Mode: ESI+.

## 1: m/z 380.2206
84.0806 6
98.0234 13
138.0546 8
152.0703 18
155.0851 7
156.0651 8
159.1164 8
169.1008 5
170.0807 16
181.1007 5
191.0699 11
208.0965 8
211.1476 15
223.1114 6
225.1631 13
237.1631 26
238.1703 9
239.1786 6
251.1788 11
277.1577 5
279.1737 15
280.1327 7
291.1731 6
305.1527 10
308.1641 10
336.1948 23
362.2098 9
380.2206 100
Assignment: Composition C24H30NO3+; not identified further. Elutes at 5.8 min.
Fragment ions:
- 84.0806 C5H10N+
- 98.0234 C4H4NO2+
- 138.0546 C7H8NO2+
- 152.0703 C8H10NO2+
- 155.0851 C12H11+
- 156.0651 C7H10NO3+
- 159.1164 C12H15+
- 169.1008 C13H13+
- 170.0807 C8H12NO3+
- 181.1007 C14H13+
- 191.0699 C11H11O3+
- 208.0965 C11H14NO3+
- 211.1476 C16H19+
- 223.1114 C16H15O+
- 225.1631 C17H21+
- 237.1631 C18H21+
- 238.1703 C18H22+•
- 239.1786 C18H23+
- 251.1788 C19H23+
- 277.1577 C20H21O+
- 279.1737 C20H23O+
- 280.1327 C18H18NO2+
- 291.1731 C21H23O+ loss of C3H7NO2
- 305.1527 C21H21O2+ loss of C3H9NO
- 308.1641 C20H22NO2+ loss of C4H8O
- 336.1948 C22H26NO2+ loss of C2H4O
- 362.2098 C24H28NO2+ loss of H2O
- 380.2206 C24H30NO3+ (precursor)

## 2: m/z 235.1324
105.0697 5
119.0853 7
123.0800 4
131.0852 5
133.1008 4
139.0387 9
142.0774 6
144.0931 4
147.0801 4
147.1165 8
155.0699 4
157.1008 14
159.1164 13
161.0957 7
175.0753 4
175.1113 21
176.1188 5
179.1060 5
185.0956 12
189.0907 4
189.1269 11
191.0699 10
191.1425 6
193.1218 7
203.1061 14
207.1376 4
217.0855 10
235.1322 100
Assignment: Composition C14H19O3+; not identified further. Likely class: Pyrans. Elutes at 5.8 min.
Fragment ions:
- 105.0697 C8H9+
- 119.0853 C9H11+
- 123.0800 C8H11O+
- 131.0852 C10H11+
- 133.1008 C10H13+
- 139.0387 C7H7O3+ loss of C7H12
- 142.0774 C11H10+•
- 144.0931 C11H12+•
- 147.0801 C10H11O+ loss of C4H8O2
- 147.1165 C11H15+ loss of C3H4O3
- 155.0699 C8H11O3+ loss of C6H8
- 157.1008 C12H13+ loss of C2H6O3
- 159.1164 C12H15+ loss of C2H4O3
- 161.0957 C11H13O+ loss of C3H6O2
- 175.0753 C11H11O2+ loss of C3H8O
- 175.1113 C12H15O+ loss of C2H4O2
- 176.1188 C12H16O+•
- 179.1060 C11H15O2+ loss of C3H4O
- 185.0956 C13H13O+ loss of CH6O2
- 189.0907 C12H13O2+ loss of C2H6O
- 189.1269 C13H17O+ loss of CH2O2
- 191.0699 C11H11O3+ loss of C3H8
- 191.1425 C13H19O+ loss of CO2
- 193.1218 C12H17O2+ loss of C2H2O
- 203.1061 C13H15O2+ loss of CH4O
- 207.1376 C13H19O2+ loss of CO
- 235.1322 C14H19O3+ (precursor)

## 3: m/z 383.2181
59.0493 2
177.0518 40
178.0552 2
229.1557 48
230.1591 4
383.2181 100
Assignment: Likely formula C22H32O4 ([M+Na]+, ion C22H32NaO4+). Likely class: Prenol lipids. Elutes at 5.8 min.
Fragment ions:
- 59.0493 C3H7O+
- 177.0518 C8H10NaO3+
- 229.1557 C14H22NaO+
- 383.2181 C22H32NaO4+ (precursor)

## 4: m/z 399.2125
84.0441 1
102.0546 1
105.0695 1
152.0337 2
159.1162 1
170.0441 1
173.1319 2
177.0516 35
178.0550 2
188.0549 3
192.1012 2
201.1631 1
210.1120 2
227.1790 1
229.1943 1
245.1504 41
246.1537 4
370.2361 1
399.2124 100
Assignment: Likely formula C22H32O5 ([M+Na]+, ion C22H32NaO5+). Elutes at 5.7 min.
Fragment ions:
- 173.1319 C13H17+
- 177.0516 C8H10NaO3+
- 245.1504 C14H22NaO2+
- 399.2124 C22H32NaO5+ (precursor)

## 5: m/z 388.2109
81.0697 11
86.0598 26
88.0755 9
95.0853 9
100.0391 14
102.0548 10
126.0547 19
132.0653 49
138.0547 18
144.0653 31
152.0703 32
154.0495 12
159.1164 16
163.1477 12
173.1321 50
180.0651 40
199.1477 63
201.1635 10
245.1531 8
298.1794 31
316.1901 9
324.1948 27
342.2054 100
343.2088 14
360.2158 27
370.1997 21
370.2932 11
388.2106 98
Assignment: Composition C22H30NO5+; not identified further. Elutes at 5.8 min.
Fragment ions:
- 81.0697 C6H9+
- 86.0598 C4H8NO+
- 88.0755 C4H10NO+
- 95.0853 C7H11+
- 100.0391 C4H6NO2+
- 102.0548 C4H8NO2+
- 126.0547 C6H8NO2+
- 132.0653 C5H10NO3+
- 138.0547 C7H8NO2+
- 144.0653 C6H10NO3+
- 152.0703 C8H10NO2+
- 154.0495 C7H8NO3+
- 159.1164 C12H15+
- 163.1477 C12H19+
- 173.1321 C13H17+
- 180.0651 C9H10NO3+
- 199.1477 C15H19+
- 201.1635 C15H21+
- 245.1531 C16H21O2+
- 298.1794 C19H24NO2+ loss of C3H6O3
- 316.1901 C19H26NO3+ loss of C3H4O2
- 324.1948 C21H26NO2+ loss of CH2O2 + H2O
- 342.2054 C21H28NO3+ loss of CH2O2
- 360.2158 C21H30NO4+ loss of CO
- 370.1997 C22H28NO4+ loss of H2O
- 388.2106 C22H30NO5+ (precursor)

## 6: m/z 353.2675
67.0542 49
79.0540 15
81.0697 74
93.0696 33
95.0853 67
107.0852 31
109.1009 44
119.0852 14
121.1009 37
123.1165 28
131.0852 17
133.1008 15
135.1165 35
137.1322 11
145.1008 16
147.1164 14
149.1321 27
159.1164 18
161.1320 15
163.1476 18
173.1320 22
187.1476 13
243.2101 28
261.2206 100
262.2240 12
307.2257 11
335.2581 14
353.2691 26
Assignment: Composition C21H37O4+; not identified further. Likely class: Fatty Acyls. Elutes at 5.7 min.
Fragment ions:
- 67.0542 C5H7+
- 79.0540 C6H7+
- 81.0697 C6H9+
- 93.0696 C7H9+
- 95.0853 C7H11+
- 107.0852 C8H11+
- 109.1009 C8H13+
- 119.0852 C9H11+
- 123.1165 C9H15+
- 131.0852 C10H11+
- 133.1008 C10H13+
- 135.1165 C10H15+
- 137.1322 C10H17+
- 145.1008 C11H13+
- 147.1164 C11H15+
- 149.1321 C11H17+
- 159.1164 C12H15+
- 161.1320 C12H17+
- 163.1476 C12H19+
- 173.1320 C13H17+
- 187.1476 C14H19+
- 243.2101 C18H27+
- 261.2206 C18H29O+ loss of C3H8O3
- 307.2257 C19H31O3+ loss of C2H6O
- 335.2581 C21H35O3+ loss of H2O
- 353.2691 C21H37O4+ (precursor)

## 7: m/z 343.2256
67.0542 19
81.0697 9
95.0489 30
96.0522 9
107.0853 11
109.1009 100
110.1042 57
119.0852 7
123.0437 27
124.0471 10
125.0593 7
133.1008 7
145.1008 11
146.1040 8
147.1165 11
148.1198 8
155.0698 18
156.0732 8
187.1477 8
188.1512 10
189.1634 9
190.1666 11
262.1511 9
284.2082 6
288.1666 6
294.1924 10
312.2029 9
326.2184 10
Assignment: Composition C22H31O3+; not identified further. Likely class: Prenol lipids. Elutes at 5.8 min.
Fragment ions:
- 67.0542 C5H7+
- 81.0697 C6H9+
- 95.0489 C6H7O+
- 107.0853 C8H11+
- 109.1009 C8H13+
- 119.0852 C9H11+
- 123.0437 C7H7O2+
- 125.0593 C7H9O2+
- 133.1008 C10H13+
- 145.1008 C11H13+
- 147.1165 C11H15+
- 155.0698 C8H11O3+
- 187.1477 C14H19+
- 189.1634 C14H21+

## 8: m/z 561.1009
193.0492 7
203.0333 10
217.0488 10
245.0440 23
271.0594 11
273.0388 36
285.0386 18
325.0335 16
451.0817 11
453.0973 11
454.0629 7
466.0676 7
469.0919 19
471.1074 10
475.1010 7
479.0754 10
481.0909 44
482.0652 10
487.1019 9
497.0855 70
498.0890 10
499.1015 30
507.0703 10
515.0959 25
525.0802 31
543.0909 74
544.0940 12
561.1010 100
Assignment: Composition C29H21O12+; not identified further. Elutes at 5.8 min.
Fragment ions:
- 193.0492 C10H9O4+
- 203.0333 C11H7O4+
- 217.0488 C12H9O4+
- 245.0440 C13H9O5+
- 271.0594 C15H11O5+
- 273.0388 C14H9O6+
- 285.0386 C15H9O6+
- 325.0335 C17H9O7+
- 453.0973 C27H17O7+
- 469.0919 C27H17O8+ loss of C2H4O4
- 471.1074 C27H19O8+ loss of C2H2O4
- 475.1010 C26H19O9+ loss of C3H2O3
- 479.0754 C28H15O8+ loss of CH6O4
- 481.0909 C28H17O8+ loss of CH4O4
- 487.1019 C27H19O9+ loss of C2H2O3
- 497.0855 C28H17O9+ loss of CH2O2 + H2O
- 499.1015 C28H19O9+ loss of CH2O3
- 507.0703 C29H15O9+ loss of 3 H2O
- 515.0959 C28H19O10+ loss of CH2O2
- 525.0802 C29H17O10+ loss of 2 H2O
- 543.0909 C29H19O11+ loss of H2O
- 561.1010 C29H21O12+ (precursor)

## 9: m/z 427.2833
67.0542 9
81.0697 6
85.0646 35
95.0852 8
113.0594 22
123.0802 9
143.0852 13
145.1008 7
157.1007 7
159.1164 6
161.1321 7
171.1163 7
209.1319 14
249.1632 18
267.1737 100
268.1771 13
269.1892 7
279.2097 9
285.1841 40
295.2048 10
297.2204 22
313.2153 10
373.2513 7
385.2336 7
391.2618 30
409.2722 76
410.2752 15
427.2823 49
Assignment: Composition C27H39O4+; not identified further. Likely class: Steroids and steroid derivatives. Elutes at 5.9 min.
Fragment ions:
- 67.0542 C5H7+
- 81.0697 C6H9+
- 85.0646 C5H9O+
- 95.0852 C7H11+
- 113.0594 C6H9O2+
- 123.0802 C8H11O+
- 143.0852 C11H11+
- 145.1008 C11H13+
- 157.1007 C12H13+
- 159.1164 C12H15+
- 161.1321 C12H17+
- 171.1163 C13H15+
- 209.1319 C16H17+
- 249.1632 C19H21+
- 267.1737 C19H23O+
- 269.1892 C19H25O+
- 279.2097 C21H27+
- 285.1841 C19H25O2+
- 295.2048 C21H27O+
- 297.2204 C21H29O+
- 313.2153 C21H29O2+
- 373.2513 C27H33O+ loss of 3 H2O
- 391.2618 C27H35O2+ loss of 2 H2O
- 409.2722 C27H37O3+ loss of H2O
- 427.2823 C27H39O4+ (precursor)

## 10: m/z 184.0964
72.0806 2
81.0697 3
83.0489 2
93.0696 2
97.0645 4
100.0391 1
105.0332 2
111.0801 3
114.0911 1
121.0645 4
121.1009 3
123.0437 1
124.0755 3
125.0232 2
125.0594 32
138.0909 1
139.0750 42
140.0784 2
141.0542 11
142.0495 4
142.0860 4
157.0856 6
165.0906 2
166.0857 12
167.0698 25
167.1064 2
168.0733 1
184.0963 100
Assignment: Likely formula C9H13NO3 ([M+H]+, ion C9H14NO3+). Elutes at 5.7 min.
Ranked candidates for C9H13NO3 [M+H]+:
- 3-Aipta, CC(=O)C1=C(O)C(C(C)C)NC1=O 0.15
- not listed 0.85
Fragment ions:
- 72.0806 C4H10N+
- 81.0697 C6H9+
- 83.0489 C5H7O+
- 93.0696 C7H9+ loss of C2H5NO3
- 97.0645 C6H9O+ loss of C3H5NO2
- 105.0332 C7H5O+ loss of C2H9NO2
- 111.0801 C7H11O+ loss of C2H3NO2
- 121.0645 C8H9O+ loss of CH5NO2
- 124.0755 C7H10NO+ loss of C2H4O2
- 125.0232 C6H5O3+ loss of C3H9N
- 125.0594 C7H9O2+ loss of C2H5NO
- 139.0750 C8H11O2+ loss of CH3NO
- 141.0542 C7H9O3+ loss of C2H5N
- 142.0495 C6H8NO3+ loss of C3H6
- 142.0860 C7H12NO2+ loss of C2H2O
- 157.0856 C8H13O3+ loss of HCN
- 166.0857 C9H12NO2+ loss of H2O
- 167.0698 C9H11O3+ loss of NH3
- 184.0963 C9H14NO3+ (precursor)

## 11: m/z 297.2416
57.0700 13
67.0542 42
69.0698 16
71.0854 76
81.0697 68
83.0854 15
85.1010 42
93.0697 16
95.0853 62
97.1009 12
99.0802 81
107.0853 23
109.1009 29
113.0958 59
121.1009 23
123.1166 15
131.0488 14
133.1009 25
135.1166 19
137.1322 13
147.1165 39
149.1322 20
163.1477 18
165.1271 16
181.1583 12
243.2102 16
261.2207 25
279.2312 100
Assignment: Composition C18H33O3+; not identified further. Elutes at 5.8 min.
Fragment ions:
- 57.0700 C4H9+
- 67.0542 C5H7+
- 69.0698 C5H9+
- 71.0854 C5H11+
- 81.0697 C6H9+
- 83.0854 C6H11+
- 85.1010 C6H13+
- 93.0697 C7H9+
- 95.0853 C7H11+
- 97.1009 C7H13+
- 99.0802 C6H11O+
- 107.0853 C8H11+
- 109.1009 C8H13+
- 113.0958 C7H13O+
- 123.1166 C9H15+
- 133.1009 C10H13+
- 135.1166 C10H15+
- 137.1322 C10H17+
- 147.1165 C11H15+
- 149.1322 C11H17+
- 163.1477 C12H19+
- 165.1271 C11H17O+
- 181.1583 C12H21O+
- 243.2102 C18H27+ loss of 3 H2O
- 261.2207 C18H29O+ loss of 2 H2O
- 279.2312 C18H31O2+ loss of H2O

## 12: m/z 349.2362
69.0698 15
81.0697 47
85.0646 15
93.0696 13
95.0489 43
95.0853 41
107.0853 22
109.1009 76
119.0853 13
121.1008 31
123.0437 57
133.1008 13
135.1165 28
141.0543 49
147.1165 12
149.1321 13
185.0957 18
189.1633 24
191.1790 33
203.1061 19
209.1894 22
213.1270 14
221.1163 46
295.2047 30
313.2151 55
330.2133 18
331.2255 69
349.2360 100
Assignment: Composition C21H33O4+; not identified further. Likely class: Prenol lipids. Elutes at 5.7 min.
Fragment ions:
- 69.0698 C5H9+
- 81.0697 C6H9+
- 85.0646 C5H9O+
- 93.0696 C7H9+
- 95.0489 C6H7O+
- 95.0853 C7H11+
- 107.0853 C8H11+
- 109.1009 C8H13+
- 119.0853 C9H11+
- 123.0437 C7H7O2+
- 133.1008 C10H13+
- 135.1165 C10H15+
- 141.0543 C7H9O3+
- 147.1165 C11H15+
- 149.1321 C11H17+
- 185.0957 C13H13O+
- 189.1633 C14H21+
- 191.1790 C14H23+
- 203.1061 C13H15O2+
- 209.1894 C14H25O+
- 221.1163 C13H17O3+
- 295.2047 C21H27O+ loss of 3 H2O
- 313.2151 C21H29O2+ loss of 2 H2O
- 331.2255 C21H31O3+ loss of H2O
- 349.2360 C21H33O4+ (precursor)

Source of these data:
Sample origin: Alternaria
Instrument: Q Exactive
This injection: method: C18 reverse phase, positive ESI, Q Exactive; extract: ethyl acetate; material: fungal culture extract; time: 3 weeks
Dataset: Chemical and Genetic Fungal Diversity
